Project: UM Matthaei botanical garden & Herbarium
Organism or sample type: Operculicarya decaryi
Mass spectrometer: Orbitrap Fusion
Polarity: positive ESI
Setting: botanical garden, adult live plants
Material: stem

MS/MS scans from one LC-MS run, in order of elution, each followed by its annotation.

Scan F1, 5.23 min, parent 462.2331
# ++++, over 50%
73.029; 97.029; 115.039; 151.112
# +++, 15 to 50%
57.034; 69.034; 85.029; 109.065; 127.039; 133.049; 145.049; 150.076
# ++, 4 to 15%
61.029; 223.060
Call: Likely formula C21H32O10 ([M+NH4]+, ion C21H36NO10+).
Structure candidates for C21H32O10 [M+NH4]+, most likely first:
0.05 Cc1ccc(C(C)C)cc1OC1OC(COC2OCC(O)C(O)C2O)C(O)C(O)C1O (in silico)
0.05 Cc1ccc(C(C)C)c(OC2OC(COC3OCC(O)C(O)C3O)C(O)C(O)C2O)c1 (in silico)
0.90 not listed
Fragment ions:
m/z 223.060 C11H11O5+
m/z 151.112 C10H15O+
m/z 150.076 C5H12NO4+
m/z 145.049 C6H9O4+
m/z 133.049 C5H9O4+
m/z 127.039 C6H7O3+
m/z 115.039 C5H7O3+
m/z 109.065 C7H9O+
m/z 97.029 C5H5O2+
m/z 85.029 C4H5O2+
m/z 73.029 C3H5O2+
m/z 69.034 C4H5O+
m/z 61.029 C2H5O2+
m/z 57.034 C3H5O+

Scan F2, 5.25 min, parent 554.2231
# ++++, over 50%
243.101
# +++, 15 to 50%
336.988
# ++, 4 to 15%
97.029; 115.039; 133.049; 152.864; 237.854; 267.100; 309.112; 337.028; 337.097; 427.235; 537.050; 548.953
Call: Likely formula C26H32O12 ([M+NH4]+, ion C26H36NO12+).
Structure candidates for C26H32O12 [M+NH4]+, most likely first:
0.16 COc1cc(C=Cc2ccc(O)cc2)cc(OC2OC(COC3OCC(O)(CO)C3O)C(O)C(O)C2O)c1
0.84 not listed
Fragment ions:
m/z 243.101 C15H15O3+
m/z 133.049 C5H9O4+
m/z 115.039 C5H7O3+
m/z 97.029 C5H5O2+

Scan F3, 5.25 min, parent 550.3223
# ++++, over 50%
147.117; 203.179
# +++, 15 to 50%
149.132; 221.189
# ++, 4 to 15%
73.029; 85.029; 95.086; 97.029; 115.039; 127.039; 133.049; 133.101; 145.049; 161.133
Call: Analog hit: a known compound | CC(O)C=CC1C(C)CC(OC2OC(COC3OCC(O)(CO)C3O)C(O)C(O)C2O)CC1(C)C | [M+NH4]+ | delta +26.0157 | +C2H2. (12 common, 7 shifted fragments) Likely C26H44O11, observed as [M+NH4]+. The formula is firmer than the structure.
Fragment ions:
m/z 221.189 C15H25O+
m/z 203.179 C15H23+
m/z 161.133 C12H17+
m/z 147.117 C11H15+
m/z 145.049 C6H9O4+
m/z 133.101 C10H13+
m/z 133.049 C5H9O4+
m/z 127.039 C6H7O3+
m/z 115.039 C5H7O3+
m/z 97.029 C5H5O2+
m/z 95.086 C7H11+
m/z 85.029 C4H5O2+

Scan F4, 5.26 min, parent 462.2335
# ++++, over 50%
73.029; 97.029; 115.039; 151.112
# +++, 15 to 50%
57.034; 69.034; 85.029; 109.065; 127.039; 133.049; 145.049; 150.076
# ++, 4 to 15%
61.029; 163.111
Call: Likely formula C21H32O10 ([M+NH4]+, ion C21H36NO10+).
Structure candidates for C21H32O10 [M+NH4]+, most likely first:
0.05 Cc1ccc(C(C)C)cc1OC1OC(COC2OCC(O)C(O)C2O)C(O)C(O)C1O (in silico)
0.05 Cc1ccc(C(C)C)c(OC2OC(COC3OCC(O)C(O)C3O)C(O)C(O)C2O)c1 (in silico)
0.90 not listed
Fragment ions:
m/z 163.111 C11H15O+
m/z 151.112 C10H15O+
m/z 150.076 C5H12NO4+
m/z 145.049 C6H9O4+
m/z 133.049 C5H9O4+
m/z 127.039 C6H7O3+
m/z 115.039 C5H7O3+
m/z 109.065 C7H9O+
m/z 97.029 C5H5O2+
m/z 85.029 C4H5O2+
m/z 73.029 C3H5O2+
m/z 69.034 C4H5O+
m/z 61.029 C2H5O2+
m/z 57.034 C3H5O+

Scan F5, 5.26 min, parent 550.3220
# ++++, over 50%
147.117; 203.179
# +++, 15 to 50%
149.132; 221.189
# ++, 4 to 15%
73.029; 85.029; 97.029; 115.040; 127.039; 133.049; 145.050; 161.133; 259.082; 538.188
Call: Likely formula C26H44O11 ([M+NH4]+, ion C26H48NO11+).
Fragment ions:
m/z 203.179 C15H23+
m/z 161.133 C12H17+
m/z 149.132 C11H17+
m/z 147.117 C11H15+
m/z 145.050 C6H9O4+
m/z 133.049 C5H9O4+
m/z 127.039 C6H7O3+
m/z 115.040 C5H7O3+
m/z 97.029 C5H5O2+
m/z 85.029 C4H5O2+
m/z 73.029 C3H5O2+

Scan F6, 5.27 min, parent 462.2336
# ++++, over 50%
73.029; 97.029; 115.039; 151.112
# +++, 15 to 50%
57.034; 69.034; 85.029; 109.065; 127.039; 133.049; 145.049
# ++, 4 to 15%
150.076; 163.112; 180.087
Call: Likely formula C21H32O10 ([M+NH4]+, ion C21H36NO10+).
Structure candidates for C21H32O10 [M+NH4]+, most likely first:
0.05 Cc1ccc(C(C)C)cc1OC1OC(COC2OCC(O)C(O)C2O)C(O)C(O)C1O (in silico)
0.05 Cc1ccc(C(C)C)c(OC2OC(COC3OCC(O)C(O)C3O)C(O)C(O)C2O)c1 (in silico)
0.90 not listed
Fragment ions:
m/z 180.087 C6H14NO5+
m/z 163.112 C11H15O+
m/z 151.112 C10H15O+
m/z 150.076 C5H12NO4+
m/z 145.049 C6H9O4+
m/z 133.049 C5H9O4+
m/z 127.039 C6H7O3+
m/z 115.039 C5H7O3+
m/z 109.065 C7H9O+
m/z 97.029 C5H5O2+
m/z 85.029 C4H5O2+
m/z 73.029 C3H5O2+
m/z 69.034 C4H5O+
m/z 57.034 C3H5O+

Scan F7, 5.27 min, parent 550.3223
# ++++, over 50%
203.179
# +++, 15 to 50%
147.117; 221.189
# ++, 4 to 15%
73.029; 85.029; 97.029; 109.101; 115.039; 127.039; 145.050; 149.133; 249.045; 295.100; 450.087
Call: Likely formula C26H44O11 ([M+NH4]+, ion C26H48NO11+).
Fragment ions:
m/z 249.045 C5H13O11+
m/z 221.189 C15H25O+
m/z 203.179 C15H23+
m/z 149.133 C11H17+
m/z 147.117 C11H15+
m/z 145.050 C6H9O4+
m/z 127.039 C6H7O3+
m/z 115.039 C5H7O3+
m/z 109.101 C8H13+
m/z 97.029 C5H5O2+
m/z 85.029 C4H5O2+
m/z 73.029 C3H5O2+

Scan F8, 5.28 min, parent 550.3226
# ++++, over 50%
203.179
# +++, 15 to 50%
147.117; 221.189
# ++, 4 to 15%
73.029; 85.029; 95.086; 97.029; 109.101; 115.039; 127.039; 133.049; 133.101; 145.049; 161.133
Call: Likely formula C26H44O11 ([M+NH4]+, ion C26H48NO11+). Class: Prenol lipids.
Fragment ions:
m/z 221.189 C15H25O+
m/z 203.179 C15H23+
m/z 161.133 C12H17+
m/z 147.117 C11H15+
m/z 145.049 C6H9O4+
m/z 133.101 C10H13+
m/z 133.049 C5H9O4+
m/z 127.039 C6H7O3+
m/z 115.039 C5H7O3+
m/z 109.101 C8H13+
m/z 97.029 C5H5O2+
m/z 95.086 C7H11+
m/z 85.029 C4H5O2+
m/z 73.029 C3H5O2+

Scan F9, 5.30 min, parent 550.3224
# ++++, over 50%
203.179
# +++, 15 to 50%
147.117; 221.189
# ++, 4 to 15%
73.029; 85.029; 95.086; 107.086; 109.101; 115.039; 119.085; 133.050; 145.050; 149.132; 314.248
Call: Likely formula C26H44O11 ([M+NH4]+, ion C26H48NO11+). Class: Prenol lipids.
Fragment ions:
m/z 221.189 C15H25O+
m/z 203.179 C15H23+
m/z 149.132 C11H17+
m/z 147.117 C11H15+
m/z 145.050 C6H9O4+
m/z 133.050 C5H9O4+
m/z 119.085 C9H11+
m/z 115.039 C5H7O3+
m/z 109.101 C8H13+
m/z 107.086 C8H11+
m/z 95.086 C7H11+
m/z 85.029 C4H5O2+
m/z 73.029 C3H5O2+

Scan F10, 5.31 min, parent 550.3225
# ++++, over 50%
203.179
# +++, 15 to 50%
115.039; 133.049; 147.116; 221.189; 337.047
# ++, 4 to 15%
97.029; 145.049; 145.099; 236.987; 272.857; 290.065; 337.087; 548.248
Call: Likely formula C26H44O11 ([M+NH4]+, ion C26H48NO11+).
Fragment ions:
m/z 290.065 C14H12NO6+
m/z 236.987 C6H5O10+
m/z 221.189 C15H25O+
m/z 203.179 C15H23+
m/z 147.116 C11H15+
m/z 145.049 C6H9O4+
m/z 133.049 C5H9O4+
m/z 115.039 C5H7O3+
m/z 97.029 C5H5O2+

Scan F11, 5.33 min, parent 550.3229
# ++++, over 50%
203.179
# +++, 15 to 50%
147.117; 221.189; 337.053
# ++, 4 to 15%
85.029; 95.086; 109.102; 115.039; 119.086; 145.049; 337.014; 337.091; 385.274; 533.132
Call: Likely formula C26H44O11 ([M+NH4]+, ion C26H48NO11+).
Fragment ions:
m/z 385.274 C25H37O3+
m/z 221.189 C15H25O+
m/z 203.179 C15H23+
m/z 147.117 C11H15+
m/z 145.049 C6H9O4+
m/z 119.086 C9H11+
m/z 115.039 C5H7O3+
m/z 109.102 C8H13+
m/z 95.086 C7H11+
m/z 85.029 C4H5O2+

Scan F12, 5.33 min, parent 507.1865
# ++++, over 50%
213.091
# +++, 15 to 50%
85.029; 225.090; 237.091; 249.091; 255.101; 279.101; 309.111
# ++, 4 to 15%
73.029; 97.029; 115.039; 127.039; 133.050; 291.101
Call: Likely formula C25H30O11 ([M+H]+, ion C25H31O11+). Class: Stilbenes.
Structure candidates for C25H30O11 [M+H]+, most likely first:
0.11 Oc1cc(C=Cc2ccccc2)cc(OC2OC(COC3OCC(O)C(O)C3O)C(O)C(O)C2O)c1 (in silico)
0.89 not listed
Fragment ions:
m/z 279.101 C18H15O3+
m/z 255.101 C16H15O3+
m/z 249.091 C17H13O2+
m/z 237.091 C16H13O2+
m/z 225.090 C15H13O2+
m/z 213.091 C14H13O2+
m/z 133.050 C5H9O4+
m/z 127.039 C6H7O3+
m/z 115.039 C5H7O3+
m/z 97.029 C5H5O2+
m/z 85.029 C4H5O2+
m/z 73.029 C3H5O2+

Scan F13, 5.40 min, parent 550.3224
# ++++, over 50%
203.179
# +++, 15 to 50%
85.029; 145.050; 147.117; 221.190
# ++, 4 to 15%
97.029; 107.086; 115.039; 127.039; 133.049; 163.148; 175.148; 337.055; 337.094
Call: Likely formula C26H44O11 ([M+NH4]+, ion C26H48NO11+).
Fragment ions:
m/z 221.190 C15H25O+
m/z 203.179 C15H23+
m/z 175.148 C13H19+
m/z 163.148 C12H19+
m/z 147.117 C11H15+
m/z 145.050 C6H9O4+
m/z 133.049 C5H9O4+
m/z 127.039 C6H7O3+
m/z 115.039 C5H7O3+
m/z 107.086 C8H11+
m/z 97.029 C5H5O2+
m/z 85.029 C4H5O2+

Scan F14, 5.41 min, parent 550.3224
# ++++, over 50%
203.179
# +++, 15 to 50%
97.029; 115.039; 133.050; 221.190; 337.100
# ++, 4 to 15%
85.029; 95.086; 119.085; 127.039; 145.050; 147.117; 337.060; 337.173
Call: Likely formula C26H44O11 ([M+NH4]+, ion C26H48NO11+).
Fragment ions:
m/z 337.100 C12H19NO10+•
m/z 221.190 C15H25O+
m/z 203.179 C15H23+
m/z 147.117 C11H15+
m/z 145.050 C6H9O4+
m/z 133.050 C5H9O4+
m/z 127.039 C6H7O3+
m/z 119.085 C9H11+
m/z 115.039 C5H7O3+
m/z 97.029 C5H5O2+
m/z 95.086 C7H11+
m/z 85.029 C4H5O2+

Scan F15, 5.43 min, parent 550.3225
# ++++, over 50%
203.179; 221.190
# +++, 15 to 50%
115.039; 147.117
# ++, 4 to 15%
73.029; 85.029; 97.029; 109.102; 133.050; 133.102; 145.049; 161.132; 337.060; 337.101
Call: Likely formula C26H44O11 ([M+NH4]+, ion C26H48NO11+).
Fragment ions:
m/z 337.101 C12H19NO10+•
m/z 221.190 C15H25O+
m/z 203.179 C15H23+
m/z 161.132 C12H17+
m/z 147.117 C11H15+
m/z 145.049 C6H9O4+
m/z 133.102 C10H13+
m/z 133.050 C5H9O4+
m/z 115.039 C5H7O3+
m/z 109.102 C8H13+
m/z 97.029 C5H5O2+
m/z 85.029 C4H5O2+
m/z 73.029 C3H5O2+

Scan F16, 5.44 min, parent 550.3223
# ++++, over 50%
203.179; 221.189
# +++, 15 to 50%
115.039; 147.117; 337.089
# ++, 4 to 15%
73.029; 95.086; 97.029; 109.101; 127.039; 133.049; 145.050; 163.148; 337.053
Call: Likely formula C26H44O11 ([M+NH4]+, ion C26H48NO11+).
Fragment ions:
m/z 221.189 C15H25O+
m/z 203.179 C15H23+
m/z 163.148 C12H19+
m/z 147.117 C11H15+
m/z 145.050 C6H9O4+
m/z 133.049 C5H9O4+
m/z 127.039 C6H7O3+
m/z 115.039 C5H7O3+
m/z 109.101 C8H13+
m/z 97.029 C5H5O2+
m/z 95.086 C7H11+
m/z 73.029 C3H5O2+

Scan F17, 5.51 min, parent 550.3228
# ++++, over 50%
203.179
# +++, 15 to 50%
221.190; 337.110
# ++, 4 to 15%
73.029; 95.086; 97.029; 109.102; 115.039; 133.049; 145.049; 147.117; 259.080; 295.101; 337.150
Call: Likely formula C26H44O11 ([M+NH4]+, ion C26H48NO11+).
Fragment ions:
m/z 337.150 C14H25O9+
m/z 295.101 C11H19O9+
m/z 221.190 C15H25O+
m/z 203.179 C15H23+
m/z 147.117 C11H15+
m/z 145.049 C6H9O4+
m/z 133.049 C5H9O4+
m/z 115.039 C5H7O3+
m/z 109.102 C8H13+
m/z 97.029 C5H5O2+
m/z 95.086 C7H11+
m/z 73.029 C3H5O2+

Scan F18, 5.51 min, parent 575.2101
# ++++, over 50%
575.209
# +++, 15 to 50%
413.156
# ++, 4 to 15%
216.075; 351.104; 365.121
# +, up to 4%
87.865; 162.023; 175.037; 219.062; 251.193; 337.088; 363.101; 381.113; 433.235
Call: Likely formula C27H36O12 ([M+Na]+, ion C27H36NaO12+). Class: Lignan glycosides.
Structure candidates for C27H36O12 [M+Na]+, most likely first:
0.17 C=CCc1cc(OC)c(OC(CO)C(O)c2ccc(OC3OC(CO)C(O)C(O)C3O)c(OC)c2)c(OC)c1 (in silico)
0.13 COCC=Cc1ccc(OC(CO)C(O)c2ccc(OC3OC(CO)C(O)C(O)C3O)c(OC)c2)c(OC)c1
0.70 not listed
Fragment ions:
m/z 575.209 C27H36NaO12+ (precursor)
m/z 413.156 C21H26NaO7+
m/z 365.121 C16H22NaO8+
m/z 351.104 C15H20NaO8+
m/z 216.075 C11H13NaO3+•
m/z 175.037 C8H8NaO3+

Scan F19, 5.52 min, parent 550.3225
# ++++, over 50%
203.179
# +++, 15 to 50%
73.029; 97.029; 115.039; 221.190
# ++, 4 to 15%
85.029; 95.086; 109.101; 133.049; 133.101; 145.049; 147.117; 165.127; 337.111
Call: Likely formula C26H44O11 ([M+NH4]+, ion C26H48NO11+).
Fragment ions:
m/z 221.190 C15H25O+
m/z 203.179 C15H23+
m/z 165.127 C11H17O+
m/z 147.117 C11H15+
m/z 145.049 C6H9O4+
m/z 133.101 C10H13+
m/z 133.049 C5H9O4+
m/z 115.039 C5H7O3+
m/z 109.101 C8H13+
m/z 97.029 C5H5O2+
m/z 95.086 C7H11+
m/z 85.029 C4H5O2+
m/z 73.029 C3H5O2+

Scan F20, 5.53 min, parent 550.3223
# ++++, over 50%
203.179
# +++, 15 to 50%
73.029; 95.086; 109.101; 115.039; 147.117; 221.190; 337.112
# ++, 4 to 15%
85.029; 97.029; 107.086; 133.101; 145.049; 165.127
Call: Likely formula C26H44O11 ([M+NH4]+, ion C26H48NO11+).
Fragment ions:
m/z 221.190 C15H25O+
m/z 203.179 C15H23+
m/z 165.127 C11H17O+
m/z 147.117 C11H15+
m/z 145.049 C6H9O4+
m/z 133.101 C10H13+
m/z 115.039 C5H7O3+
m/z 109.101 C8H13+
m/z 107.086 C8H11+
m/z 97.029 C5H5O2+
m/z 95.086 C7H11+
m/z 85.029 C4H5O2+
m/z 73.029 C3H5O2+

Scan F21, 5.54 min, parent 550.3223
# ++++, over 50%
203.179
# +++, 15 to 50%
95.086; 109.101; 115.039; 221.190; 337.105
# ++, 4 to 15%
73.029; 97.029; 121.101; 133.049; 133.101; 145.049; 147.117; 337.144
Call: Likely formula C26H44O11 ([M+NH4]+, ion C26H48NO11+).
Fragment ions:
m/z 221.190 C15H25O+
m/z 203.179 C15H23+
m/z 147.117 C11H15+
m/z 145.049 C6H9O4+
m/z 133.101 C10H13+
m/z 133.049 C5H9O4+
m/z 121.101 C9H13+
m/z 115.039 C5H7O3+
m/z 109.101 C8H13+
m/z 97.029 C5H5O2+
m/z 95.086 C7H11+
m/z 73.029 C3H5O2+

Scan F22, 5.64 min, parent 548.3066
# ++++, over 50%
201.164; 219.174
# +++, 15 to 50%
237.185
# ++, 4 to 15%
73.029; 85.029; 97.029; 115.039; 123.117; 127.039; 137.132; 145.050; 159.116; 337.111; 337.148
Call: Likely formula C26H42O11 ([M+NH4]+, ion C26H46NO11+).
Fragment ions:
m/z 337.148 C14H25O9+
m/z 237.185 C15H25O2+
m/z 219.174 C15H23O+
m/z 201.164 C15H21+
m/z 145.050 C6H9O4+
m/z 137.132 C10H17+
m/z 127.039 C6H7O3+
m/z 123.117 C9H15+
m/z 115.039 C5H7O3+
m/z 97.029 C5H5O2+
m/z 85.029 C4H5O2+
m/z 73.029 C3H5O2+

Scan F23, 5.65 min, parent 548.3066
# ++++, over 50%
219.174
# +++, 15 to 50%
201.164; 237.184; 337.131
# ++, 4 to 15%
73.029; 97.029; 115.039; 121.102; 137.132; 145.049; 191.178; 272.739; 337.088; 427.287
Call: Likely formula C26H42O11 ([M+NH4]+, ion C26H46NO11+).
Fragment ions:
m/z 237.184 C15H25O2+
m/z 219.174 C15H23O+
m/z 201.164 C15H21+
m/z 145.049 C6H9O4+
m/z 137.132 C10H17+
m/z 121.102 C9H13+
m/z 115.039 C5H7O3+
m/z 97.029 C5H5O2+
m/z 73.029 C3H5O2+

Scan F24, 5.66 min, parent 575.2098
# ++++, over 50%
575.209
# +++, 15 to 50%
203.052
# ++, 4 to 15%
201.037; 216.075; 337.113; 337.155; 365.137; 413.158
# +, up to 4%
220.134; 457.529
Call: Likely formula C27H36O12 ([M+Na]+, ion C27H36NaO12+).
Structure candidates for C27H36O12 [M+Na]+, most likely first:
0.13 C=CCc1cc(OC)c(OC(CO)C(OC2OC(CO)C(O)C(O)C2O)c2ccc(O)c(OC)c2)c(OC)c1 (in silico)
0.08 COCC=Cc1ccc(OC(CO)C(OC2OC(CO)C(O)C(O)C2O)c2ccc(O)c(OC)c2)c(OC)c1 (in silico)
0.79 not listed
Fragment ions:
m/z 575.209 C27H36NaO12+ (precursor)
m/z 413.158 C21H26NaO7+
m/z 365.137 C20H22NaO5+
m/z 337.113 C13H21O10+
m/z 216.075 C11H13NaO3+•
m/z 203.052 C6H12NaO6+
m/z 201.037 C6H10NaO6+

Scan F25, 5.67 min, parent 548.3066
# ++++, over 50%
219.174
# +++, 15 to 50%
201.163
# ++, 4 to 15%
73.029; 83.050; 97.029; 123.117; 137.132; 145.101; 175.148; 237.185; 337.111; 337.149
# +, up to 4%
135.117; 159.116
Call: Likely formula C26H42O11 ([M+NH4]+, ion C26H46NO11+).
Fragment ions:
m/z 337.149 C14H25O9+
m/z 237.185 C15H25O2+
m/z 219.174 C15H23O+
m/z 201.163 C15H21+
m/z 175.148 C13H19+
m/z 145.101 C11H13+
m/z 137.132 C10H17+
m/z 123.117 C9H15+
m/z 97.029 C5H5O2+
m/z 83.050 C5H7O+
m/z 73.029 C3H5O2+

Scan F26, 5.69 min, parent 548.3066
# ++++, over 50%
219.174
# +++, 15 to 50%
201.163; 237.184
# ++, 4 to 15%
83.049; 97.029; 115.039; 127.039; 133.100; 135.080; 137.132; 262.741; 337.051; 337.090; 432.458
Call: Likely formula C26H42O11 ([M+NH4]+, ion C26H46NO11+).
Fragment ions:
m/z 237.184 C15H25O2+
m/z 219.174 C15H23O+
m/z 201.163 C15H21+
m/z 137.132 C10H17+
m/z 135.080 C9H11O+
m/z 133.100 C10H13+
m/z 127.039 C6H7O3+
m/z 115.039 C5H7O3+
m/z 97.029 C5H5O2+
m/z 83.049 C5H7O+

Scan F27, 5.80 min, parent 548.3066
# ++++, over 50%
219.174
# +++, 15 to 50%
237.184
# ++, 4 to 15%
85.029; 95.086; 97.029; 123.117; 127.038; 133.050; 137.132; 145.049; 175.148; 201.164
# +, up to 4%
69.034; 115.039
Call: Likely formula C26H42O11 ([M+NH4]+, ion C26H46NO11+).
Fragment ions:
m/z 237.184 C15H25O2+
m/z 219.174 C15H23O+
m/z 201.164 C15H21+
m/z 175.148 C13H19+
m/z 145.049 C6H9O4+
m/z 137.132 C10H17+
m/z 133.050 C5H9O4+
m/z 127.038 C6H7O3+
m/z 123.117 C9H15+
m/z 97.029 C5H5O2+
m/z 95.086 C7H11+
m/z 85.029 C4H5O2+

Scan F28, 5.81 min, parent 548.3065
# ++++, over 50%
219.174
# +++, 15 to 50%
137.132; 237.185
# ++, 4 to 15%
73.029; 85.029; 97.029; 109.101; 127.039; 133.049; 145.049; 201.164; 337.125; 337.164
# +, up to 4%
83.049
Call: Likely formula C26H42O11 ([M+NH4]+, ion C26H46NO11+).
Fragment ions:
m/z 237.185 C15H25O2+
m/z 219.174 C15H23O+
m/z 201.164 C15H21+
m/z 145.049 C6H9O4+
m/z 137.132 C10H17+
m/z 133.049 C5H9O4+
m/z 127.039 C6H7O3+
m/z 109.101 C8H13+
m/z 97.029 C5H5O2+
m/z 85.029 C4H5O2+
m/z 73.029 C3H5O2+

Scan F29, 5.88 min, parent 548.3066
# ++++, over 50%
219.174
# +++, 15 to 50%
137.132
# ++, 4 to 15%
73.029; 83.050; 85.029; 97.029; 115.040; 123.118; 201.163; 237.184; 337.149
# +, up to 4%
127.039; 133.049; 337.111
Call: Likely formula C26H42O11 ([M+NH4]+, ion C26H46NO11+).
Fragment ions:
m/z 337.149 C14H25O9+
m/z 237.184 C15H25O2+
m/z 219.174 C15H23O+
m/z 201.163 C15H21+
m/z 137.132 C10H17+
m/z 123.118 C9H15+
m/z 115.040 C5H7O3+
m/z 97.029 C5H5O2+
m/z 85.029 C4H5O2+
m/z 83.050 C5H7O+
m/z 73.029 C3H5O2+

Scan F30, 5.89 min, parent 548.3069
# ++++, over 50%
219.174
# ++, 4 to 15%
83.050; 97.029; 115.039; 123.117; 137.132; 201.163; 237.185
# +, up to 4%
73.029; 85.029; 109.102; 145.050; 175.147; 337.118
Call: Likely formula C26H42O11 ([M+NH4]+, ion C26H46NO11+).
Fragment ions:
m/z 237.185 C15H25O2+
m/z 219.174 C15H23O+
m/z 201.163 C15H21+
m/z 137.132 C10H17+
m/z 123.117 C9H15+
m/z 115.039 C5H7O3+
m/z 97.029 C5H5O2+
m/z 83.050 C5H7O+

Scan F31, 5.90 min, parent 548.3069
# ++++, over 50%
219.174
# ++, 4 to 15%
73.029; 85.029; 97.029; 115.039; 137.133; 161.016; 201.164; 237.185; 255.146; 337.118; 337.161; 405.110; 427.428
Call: Likely formula C26H42O11 ([M+NH4]+, ion C26H46NO11+).
Fragment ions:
m/z 237.185 C15H25O2+
m/z 219.174 C15H23O+
m/z 201.164 C15H21+
m/z 137.133 C10H17+
m/z 115.039 C5H7O3+
m/z 97.029 C5H5O2+
m/z 85.029 C4H5O2+
m/z 73.029 C3H5O2+

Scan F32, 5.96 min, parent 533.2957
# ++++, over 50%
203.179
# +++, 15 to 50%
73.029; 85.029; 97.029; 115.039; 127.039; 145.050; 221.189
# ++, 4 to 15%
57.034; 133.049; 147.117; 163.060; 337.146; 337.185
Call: Likely formula C26H44O11 ([M+H]+, ion C26H45O11+).
Fragment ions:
m/z 337.185 C15H29O8+
m/z 221.189 C15H25O+
m/z 203.179 C15H23+
m/z 163.060 C6H11O5+
m/z 147.117 C11H15+
m/z 145.050 C6H9O4+
m/z 133.049 C5H9O4+
m/z 127.039 C6H7O3+
m/z 115.039 C5H7O3+
m/z 97.029 C5H5O2+
m/z 85.029 C4H5O2+
m/z 73.029 C3H5O2+
m/z 57.034 C3H5O+

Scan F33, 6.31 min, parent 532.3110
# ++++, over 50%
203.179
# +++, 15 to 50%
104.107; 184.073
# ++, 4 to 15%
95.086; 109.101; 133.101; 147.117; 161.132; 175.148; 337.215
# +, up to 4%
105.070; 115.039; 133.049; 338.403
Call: Ion formula C26H46NO10+; adduct and structure open.
Fragment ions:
m/z 203.179 C15H23+
m/z 184.073 C9H12O4+•
m/z 175.148 C13H19+
m/z 161.132 C12H17+
m/z 147.117 C11H15+
m/z 133.101 C10H13+
m/z 109.101 C8H13+
m/z 95.086 C7H11+
